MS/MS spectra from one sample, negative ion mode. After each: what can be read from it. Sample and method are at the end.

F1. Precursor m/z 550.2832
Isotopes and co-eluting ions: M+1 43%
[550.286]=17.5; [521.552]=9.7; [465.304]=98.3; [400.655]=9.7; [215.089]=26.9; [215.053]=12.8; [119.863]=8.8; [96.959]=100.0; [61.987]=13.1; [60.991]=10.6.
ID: Not annotated. Observed at 6.3 min.

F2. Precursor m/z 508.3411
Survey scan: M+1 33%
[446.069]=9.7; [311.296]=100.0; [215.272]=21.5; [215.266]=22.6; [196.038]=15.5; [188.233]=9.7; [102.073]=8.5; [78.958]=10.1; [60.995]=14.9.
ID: Lipid: LPE 20:0 (C25H52NO7P, [M-H]-). Observed at 6.3 min.
Fragment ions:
- 196.038 C5H11NO5P-
- 311.296 C20H39O2- (loss of C5H12NO5P)

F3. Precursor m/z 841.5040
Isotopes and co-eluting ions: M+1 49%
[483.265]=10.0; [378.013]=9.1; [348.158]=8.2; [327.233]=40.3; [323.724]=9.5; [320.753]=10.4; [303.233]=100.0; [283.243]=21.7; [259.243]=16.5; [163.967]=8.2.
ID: C48H74O10P-; most likely C48H75O10P as [M-H]-. No structure assigned. Observed at 7.6 min.
Fragment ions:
- 259.243 C19H31-
- 303.233 C20H31O2-
- 327.233 C15H36O5P-

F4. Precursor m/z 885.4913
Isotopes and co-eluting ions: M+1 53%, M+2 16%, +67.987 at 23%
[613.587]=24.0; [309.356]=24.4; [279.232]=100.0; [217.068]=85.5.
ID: Ion formula probably C47H75NaO12P-. Observed at 7.6 min.
Fragment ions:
- 217.068 C16H9O-
- 279.232 C16H32NaO2-

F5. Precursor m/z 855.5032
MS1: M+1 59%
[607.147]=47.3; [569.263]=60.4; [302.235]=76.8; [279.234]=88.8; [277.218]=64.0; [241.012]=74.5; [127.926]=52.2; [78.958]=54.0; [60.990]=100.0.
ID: Head-group and chain ions give phosphatidylinositol: PI 18:2_18:3, C45H77O13P, [M-H]-. Observed at 7.8 min.
Fragment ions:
- 241.012 C6H10O8P-
- 277.218 C18H29O2-
- 279.234 C18H31O2-

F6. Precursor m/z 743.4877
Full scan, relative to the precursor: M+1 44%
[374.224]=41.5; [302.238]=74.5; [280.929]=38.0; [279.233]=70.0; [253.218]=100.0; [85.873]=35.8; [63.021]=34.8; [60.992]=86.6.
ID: C40H72O10P-; most likely C40H73O10P as [M-H]-. No structure assigned. Observed at 7.8 min.
Fragment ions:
- 60.992 CHO3-
- 253.218 C16H29O2-
- 279.233 C18H31O2-

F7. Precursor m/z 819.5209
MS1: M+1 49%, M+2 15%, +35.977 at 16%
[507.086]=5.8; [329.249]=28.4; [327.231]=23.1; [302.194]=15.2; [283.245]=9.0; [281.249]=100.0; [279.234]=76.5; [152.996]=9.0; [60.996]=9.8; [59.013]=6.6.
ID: Lipid: PG 18:2_22:5 (C46H77O10P, [M-H]-). Double-bond positions are not determined. Observed at 8.3 min.
Fragment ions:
- 152.996 C3H6O5P-
- 279.234 C18H31O2-
- 281.249 C18H33O2-
- 283.245 C21H31-
- 327.231 C15H36O5P-
- 329.249 C22H33O2-

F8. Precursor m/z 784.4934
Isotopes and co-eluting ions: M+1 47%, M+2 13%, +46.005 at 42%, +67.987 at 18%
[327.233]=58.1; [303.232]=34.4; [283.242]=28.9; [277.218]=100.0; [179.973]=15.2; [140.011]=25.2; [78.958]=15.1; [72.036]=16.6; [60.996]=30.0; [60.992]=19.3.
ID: Head-group and chain ions give phosphatidylethanolamine: PE 18:3_22:6, C45H72NO8P, [M-H]-. Observed at 8.5 min.
Fragment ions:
- 140.011 C6H4O4-•
- 277.218 C18H29O2-
- 327.233 C22H31O2-

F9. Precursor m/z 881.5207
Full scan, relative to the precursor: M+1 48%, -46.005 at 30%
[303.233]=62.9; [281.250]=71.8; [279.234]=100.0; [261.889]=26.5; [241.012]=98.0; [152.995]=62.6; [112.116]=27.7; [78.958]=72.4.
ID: PI 18:2_20:4, C47H79O13P, [M-H]-; phosphatidylinositol by its class-specific fragments. Double-bond positions are not determined. Observed at 8.5 min.
Fragment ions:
- 279.234 C18H31O2-
- 281.250 C18H33O2-
- 303.233 C20H31O2-

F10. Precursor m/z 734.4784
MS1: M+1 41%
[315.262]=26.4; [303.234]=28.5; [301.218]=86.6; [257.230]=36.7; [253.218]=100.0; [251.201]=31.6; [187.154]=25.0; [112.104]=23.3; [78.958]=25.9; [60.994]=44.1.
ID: C41H69NO8P-; most likely C41H70NO8P as [M-H]-. No structure assigned. Likely class: Glycerophospholipids. Observed at 8.5 min.
Fragment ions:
- 60.994 CHO3-
- 253.218 C16H29O2-
- 301.218 C20H29O2-
- 303.234 C20H31O2-

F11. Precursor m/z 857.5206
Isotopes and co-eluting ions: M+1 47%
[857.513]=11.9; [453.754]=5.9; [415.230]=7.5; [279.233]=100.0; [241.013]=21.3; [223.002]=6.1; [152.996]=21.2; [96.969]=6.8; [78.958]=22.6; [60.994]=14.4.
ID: Fragments are those of a phosphatidylinositol. Mass fits PI 18:2_18:2, C45H79O13P, as [M-H]-. Double-bond positions are not determined. Observed at 8.5 min.
Fragment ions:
- 152.996 C3H6O5P-
- 223.002 C6H8O7P-
- 241.013 C6H10O8P-
- 279.233 C18H31O2-
- 415.230 C28H31O3-
- 857.513 C45H78O13P- precursor

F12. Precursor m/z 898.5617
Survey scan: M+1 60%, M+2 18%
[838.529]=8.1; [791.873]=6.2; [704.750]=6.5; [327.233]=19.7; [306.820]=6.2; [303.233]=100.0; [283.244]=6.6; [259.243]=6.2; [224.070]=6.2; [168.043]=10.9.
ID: C51H81NO10P-; most likely C50H80NO8P as [M+HCOO]-. No structure assigned. Likely class: Glycerophospholipids. Observed at 8.5 min.
Fragment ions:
- 168.043 C4H11NO4P-
- 224.070 C7H15NO5P-
- 283.244 C21H31-
- 303.233 C20H31O2-

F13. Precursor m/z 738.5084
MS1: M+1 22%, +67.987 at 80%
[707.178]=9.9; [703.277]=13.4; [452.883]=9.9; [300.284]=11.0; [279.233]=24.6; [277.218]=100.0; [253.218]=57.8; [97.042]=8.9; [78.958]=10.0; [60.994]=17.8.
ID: C41H73NO8P-; most likely C41H74NO8P as [M-H]-. No structure assigned. Observed at 8.6 min.
Fragment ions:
- 253.218 C16H29O2-
- 277.218 C18H29O2-
Possible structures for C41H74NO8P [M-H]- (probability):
- CCC=CCC=CCC=CCCCCCCCC(=O)OC(COC(=O)CCCCCCCC=CCCCCCC)COP(=O)(O)OCCN(C)C: 0.23
- CCC=CCC=CCC=CCCCCCCCC(=O)OCC(COP(=O)(O)OCCN(C)C)OC(=O)CCCCCCCC=CCCCCCC: 0.16
- not listed: 0.61

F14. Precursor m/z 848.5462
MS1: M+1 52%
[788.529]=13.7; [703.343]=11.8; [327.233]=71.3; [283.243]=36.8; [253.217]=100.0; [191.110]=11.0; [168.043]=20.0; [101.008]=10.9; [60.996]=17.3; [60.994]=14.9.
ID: [M+HCOO]- of PC 16:1_22:6, C46H78NO8P (rule-based lipid annotation). Observed at 8.7 min.
Fragment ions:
- 60.994 CHO3-
- 168.043 C4H11NO4P-
- 283.243 C21H31-
- 327.233 C22H31O2-
- 788.529 C45H75NO8P- (loss of C2H4O2)

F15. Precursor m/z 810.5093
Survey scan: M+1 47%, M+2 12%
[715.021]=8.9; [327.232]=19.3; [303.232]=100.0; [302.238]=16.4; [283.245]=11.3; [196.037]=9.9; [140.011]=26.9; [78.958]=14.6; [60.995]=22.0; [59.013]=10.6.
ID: Head-group and chain ions give phosphatidylethanolamine: PE 20:4_22:6, C47H74NO8P, [M-H]-. Observed at 8.8 min.
Fragment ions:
- 140.011 C6H4O4-•
- 283.245 C21H31-
- 327.232 C15H36O5P-

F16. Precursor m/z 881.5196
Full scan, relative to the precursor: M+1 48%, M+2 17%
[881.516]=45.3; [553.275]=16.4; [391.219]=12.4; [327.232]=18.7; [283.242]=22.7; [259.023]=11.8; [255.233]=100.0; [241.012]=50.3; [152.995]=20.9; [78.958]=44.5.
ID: Lipid: PI 16:0_22:6 (C47H79O13P, [M-H]-). Double-bond positions are not determined. Observed at 8.8 min.
Fragment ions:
- 241.012 C6H10O8P-
- 255.233 C16H31O2-
- 259.023 C6H12O9P-
- 327.232 C15H36O5P-
- 881.516 C47H78O13P- precursor

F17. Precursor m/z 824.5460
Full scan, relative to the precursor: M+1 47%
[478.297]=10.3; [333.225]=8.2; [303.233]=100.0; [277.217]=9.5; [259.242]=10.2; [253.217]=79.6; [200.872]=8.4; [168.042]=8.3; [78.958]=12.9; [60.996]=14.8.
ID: C45H79NO10P-; most likely C44H78NO8P as [M+HCOO]-. No structure assigned. Likely class: Glycerophospholipids. Observed at 8.8 min.
Fragment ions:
- 253.217 C16H29O2-
- 303.233 C20H31O2-
- 478.297 C23H45NO7P-

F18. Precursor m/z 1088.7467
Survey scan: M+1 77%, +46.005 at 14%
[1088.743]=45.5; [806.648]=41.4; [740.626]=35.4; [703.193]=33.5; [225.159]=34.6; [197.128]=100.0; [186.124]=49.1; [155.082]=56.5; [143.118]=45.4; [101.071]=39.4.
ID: Unassigned. Observed at 8.9 min.

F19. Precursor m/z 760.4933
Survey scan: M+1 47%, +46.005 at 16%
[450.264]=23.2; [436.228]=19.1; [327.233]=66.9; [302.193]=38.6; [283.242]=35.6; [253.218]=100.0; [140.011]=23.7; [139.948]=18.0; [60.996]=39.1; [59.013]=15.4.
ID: C43H71NO8P-; most likely C43H72NO8P as [M-H]-. No structure assigned. Likely class: Glycerophospholipids. Observed at 8.9 min.
Fragment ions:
- 253.218 C16H29O2-
- 302.193 C22H24N-
- 436.228 C23H35NO5P-
- 450.264 C21H41NO7P-

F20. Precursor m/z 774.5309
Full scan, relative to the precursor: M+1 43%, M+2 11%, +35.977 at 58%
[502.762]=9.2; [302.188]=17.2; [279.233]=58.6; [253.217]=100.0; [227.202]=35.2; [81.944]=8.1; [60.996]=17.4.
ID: C41H77NO10P-; most likely C40H76NO8P as [M+HCOO]-. No structure assigned. Observed at 8.9 min.
Fragment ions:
- 227.202 C14H27O2-
- 253.217 C16H29O2-

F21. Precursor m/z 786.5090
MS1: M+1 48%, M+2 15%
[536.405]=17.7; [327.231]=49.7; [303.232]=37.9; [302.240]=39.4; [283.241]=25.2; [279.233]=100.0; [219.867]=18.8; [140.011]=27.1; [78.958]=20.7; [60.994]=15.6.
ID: C45H73NO8P-; most likely C45H74NO8P as [M-H]-. No structure assigned. Likely class: Glycerophospholipids. Observed at 9.1 min.
Fragment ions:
- 60.994 CHO3-
- 279.233 C18H31O2-
- 327.231 C15H36O5P-

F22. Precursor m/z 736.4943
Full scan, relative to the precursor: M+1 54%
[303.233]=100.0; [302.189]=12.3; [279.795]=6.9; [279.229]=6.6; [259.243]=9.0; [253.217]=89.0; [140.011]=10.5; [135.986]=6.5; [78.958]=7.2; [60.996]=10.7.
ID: phosphatidylethanolamine; PE 16:1_20:4; C41H72NO8P; [M-H]-. Observed at 9.1 min.
Fragment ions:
- 140.011 C6H4O4-•
- 253.217 C16H29O2-
- 303.233 C20H31O2-

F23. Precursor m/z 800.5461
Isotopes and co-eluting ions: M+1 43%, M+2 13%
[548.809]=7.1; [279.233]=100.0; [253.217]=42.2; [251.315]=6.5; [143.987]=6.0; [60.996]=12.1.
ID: C43H79NO10P-; most likely C42H78NO8P as [M+HCOO]-. No structure assigned. Likely class: Glycerophospholipids. Observed at 9.2 min.
Fragment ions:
- 253.217 C16H29O2-
- 279.233 C18H31O2-

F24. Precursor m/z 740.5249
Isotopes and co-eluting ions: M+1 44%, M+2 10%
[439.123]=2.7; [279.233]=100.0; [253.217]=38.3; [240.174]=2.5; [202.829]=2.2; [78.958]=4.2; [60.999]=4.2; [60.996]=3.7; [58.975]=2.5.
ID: C41H75NO8P-; most likely C41H76NO8P as [M-H]-. No structure assigned. Likely class: Glycerophospholipids. Observed at 9.2 min.
Fragment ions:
- 253.217 C16H29O2-
- 279.233 C18H31O2-

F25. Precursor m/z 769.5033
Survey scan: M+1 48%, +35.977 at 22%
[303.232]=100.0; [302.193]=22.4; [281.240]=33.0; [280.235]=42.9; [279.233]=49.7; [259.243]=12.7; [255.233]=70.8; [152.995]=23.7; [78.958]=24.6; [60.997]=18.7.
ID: phosphatidylglycerol (or its isomer BMP); PG 36:4; C42H75O10P; [M-H]-. Observed at 9.2 min.
Fragment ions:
- 255.233 C16H31O2-
- 279.233 C18H31O2-

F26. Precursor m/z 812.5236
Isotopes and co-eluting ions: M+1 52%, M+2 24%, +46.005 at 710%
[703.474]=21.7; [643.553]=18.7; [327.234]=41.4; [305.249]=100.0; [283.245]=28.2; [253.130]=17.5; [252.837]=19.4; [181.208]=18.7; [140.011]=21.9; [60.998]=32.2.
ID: phosphatidylethanolamine; PE 20:3_22:6; C47H76NO8P; [M-H]-. Observed at 9.2 min.
Fragment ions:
- 140.011 C6H4O4-•
- 283.245 C21H31-
- 305.249 C20H33O2-
- 327.234 C22H31O2-
- 703.474 C41H68O7P- (loss of C6H7NO)

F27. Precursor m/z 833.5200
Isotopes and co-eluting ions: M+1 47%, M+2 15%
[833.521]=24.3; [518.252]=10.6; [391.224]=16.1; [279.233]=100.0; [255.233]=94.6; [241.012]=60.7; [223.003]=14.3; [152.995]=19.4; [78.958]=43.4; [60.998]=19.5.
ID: Head-group and chain ions give phosphatidylinositol: PI 16:0_18:2, C43H79O13P, [M-H]-. Observed at 9.2 min.
Fragment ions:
- 223.003 C6H8O7P-
- 241.012 C6H10O8P-
- 255.233 C16H31O2-
- 833.521 C43H78O13P- precursor

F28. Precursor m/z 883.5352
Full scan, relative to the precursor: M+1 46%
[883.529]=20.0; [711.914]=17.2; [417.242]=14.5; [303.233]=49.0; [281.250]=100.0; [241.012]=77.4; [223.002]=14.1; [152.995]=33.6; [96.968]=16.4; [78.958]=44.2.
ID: Head-group and chain ions give phosphatidylinositol: PI 18:1_20:4, C47H81O13P, [M-H]-. Observed at 9.2 min.
Fragment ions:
- 223.002 C6H8O7P-
- 241.012 C6H10O8P-
- 281.250 C18H33O2-
- 303.233 C20H31O2-
- 417.242 C21H38O6P-
- 883.529 C47H80O13P- precursor

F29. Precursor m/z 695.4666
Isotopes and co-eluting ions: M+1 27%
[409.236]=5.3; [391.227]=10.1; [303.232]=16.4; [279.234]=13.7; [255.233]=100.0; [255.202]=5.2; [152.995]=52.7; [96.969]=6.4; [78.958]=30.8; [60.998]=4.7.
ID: phosphatidic acid; PA 36:4; C39H69O8P; [M-H]-. Observed at 9.2 min.
Fragment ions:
- 279.234 C18H31O2-
- 391.227 C19H36O6P-

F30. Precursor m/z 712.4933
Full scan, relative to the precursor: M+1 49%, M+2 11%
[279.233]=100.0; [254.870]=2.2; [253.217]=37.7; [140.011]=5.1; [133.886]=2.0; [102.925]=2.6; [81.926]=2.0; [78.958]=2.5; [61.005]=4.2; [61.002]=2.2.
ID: Lipid: PE 16:1_18:2 (C39H72NO8P, [M-H]-). Observed at 9.2 min.
Fragment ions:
- 253.217 C16H29O2-
- 279.233 C18H31O2-

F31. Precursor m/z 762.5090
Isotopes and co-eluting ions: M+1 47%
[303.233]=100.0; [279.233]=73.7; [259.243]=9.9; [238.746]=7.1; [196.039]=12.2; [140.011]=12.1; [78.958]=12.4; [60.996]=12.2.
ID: Lipid: PE 18:2_20:4 (C43H74NO8P, [M-H]-). Double-bond positions are not determined. Observed at 9.3 min.
Fragment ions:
- 140.011 C2H7NO4P-
- 196.039 C5H11NO5P-
- 259.243 C19H31-
- 279.233 C18H31O2-

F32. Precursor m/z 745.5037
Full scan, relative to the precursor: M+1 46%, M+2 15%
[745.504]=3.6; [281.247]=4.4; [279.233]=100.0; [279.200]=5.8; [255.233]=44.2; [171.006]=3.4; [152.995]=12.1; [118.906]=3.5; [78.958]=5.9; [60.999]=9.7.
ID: C40H74O10P-; most likely C40H75O10P as [M-H]-. No structure assigned. Observed at 9.3 min.
Fragment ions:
- 255.233 C16H31O2-
- 279.233 C18H31O2-
- 745.504 C40H74O10P- precursor

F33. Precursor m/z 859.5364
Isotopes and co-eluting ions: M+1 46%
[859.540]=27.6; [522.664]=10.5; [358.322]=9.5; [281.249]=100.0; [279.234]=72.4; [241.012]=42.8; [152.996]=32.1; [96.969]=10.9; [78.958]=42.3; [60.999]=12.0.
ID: Lipid: PI 18:1_18:2 (C45H81O13P, [M-H]-). Observed at 9.3 min.
Fragment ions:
- 96.969 H2O4P-
- 152.996 C3H6O5P-
- 241.012 C6H10O8P-
- 279.234 C18H31O2-
- 281.249 C18H33O2-
- 859.540 C45H80O13P- precursor

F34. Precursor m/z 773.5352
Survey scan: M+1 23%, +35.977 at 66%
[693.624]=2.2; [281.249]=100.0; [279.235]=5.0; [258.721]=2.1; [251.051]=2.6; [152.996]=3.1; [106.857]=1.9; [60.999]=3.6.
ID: [M-H]- of PG 18:1_18:1, C42H79O10P (rule-based lipid annotation). Observed at 9.3 min.
Fragment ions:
- 279.235 C18H31O2-
- 281.249 C18H33O2-

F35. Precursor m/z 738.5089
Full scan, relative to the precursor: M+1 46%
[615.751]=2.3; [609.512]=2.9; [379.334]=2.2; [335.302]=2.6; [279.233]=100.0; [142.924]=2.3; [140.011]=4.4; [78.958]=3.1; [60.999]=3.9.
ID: Fragments are those of a phosphatidylethanolamine. Mass fits PE 18:2_18:2, C41H74NO8P, as [M-H]-. Observed at 9.4 min.
Fragment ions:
- 279.233 C18H31O2-

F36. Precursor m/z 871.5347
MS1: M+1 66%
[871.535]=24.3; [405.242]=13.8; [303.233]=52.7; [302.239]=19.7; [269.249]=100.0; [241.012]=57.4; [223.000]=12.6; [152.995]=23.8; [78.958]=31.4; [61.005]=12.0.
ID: Level 3: PI 17:0_20:4 | C46H81O13P | [M-H]-. Observed at 9.4 min.
Fragment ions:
- 269.249 C17H33O2-
- 303.233 C20H31O2-
- 405.242 C20H38O6P-
- 871.535 C46H80O13P- precursor

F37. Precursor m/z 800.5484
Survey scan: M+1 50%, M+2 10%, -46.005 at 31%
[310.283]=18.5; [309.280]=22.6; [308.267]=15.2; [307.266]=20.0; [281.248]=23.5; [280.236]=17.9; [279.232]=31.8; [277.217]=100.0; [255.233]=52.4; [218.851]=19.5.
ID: Lipid: PC 16:0_18:3 (C42H78NO8P, [M+HCOO]-). Chain lengths come from the fragments; sn-positions and double-bond positions are open. Observed at 9.5 min.
Fragment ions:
- 277.217 C18H29O2-
- 307.266 C20H35O2-
- 309.280 C20H37O2-

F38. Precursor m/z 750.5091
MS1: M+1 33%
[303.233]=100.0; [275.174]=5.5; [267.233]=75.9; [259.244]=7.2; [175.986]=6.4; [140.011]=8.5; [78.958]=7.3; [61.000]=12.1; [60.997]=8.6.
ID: C42H73NO8P-; most likely C42H74NO8P as [M-H]-. No structure assigned. Observed at 9.5 min.
Fragment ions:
- 259.244 C19H31-
- 267.233 C17H31O2-
- 303.233 C20H31O2-

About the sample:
Source: Mus musculus
Instrument: Thermo Q Exactive HF-X Orbitrap
Material: liver
Genotype: wild type
Extract: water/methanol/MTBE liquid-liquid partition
Strain: C57BL/6J
Method: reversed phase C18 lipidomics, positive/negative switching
Run details: chromatography: Reversed phase; Acquity BEH C18 (100 x 2.1mm, 1.7um)
Study: p53 K316P mutation results in increased liver triglyceride levels and increased rates of de novo lipogenesis.
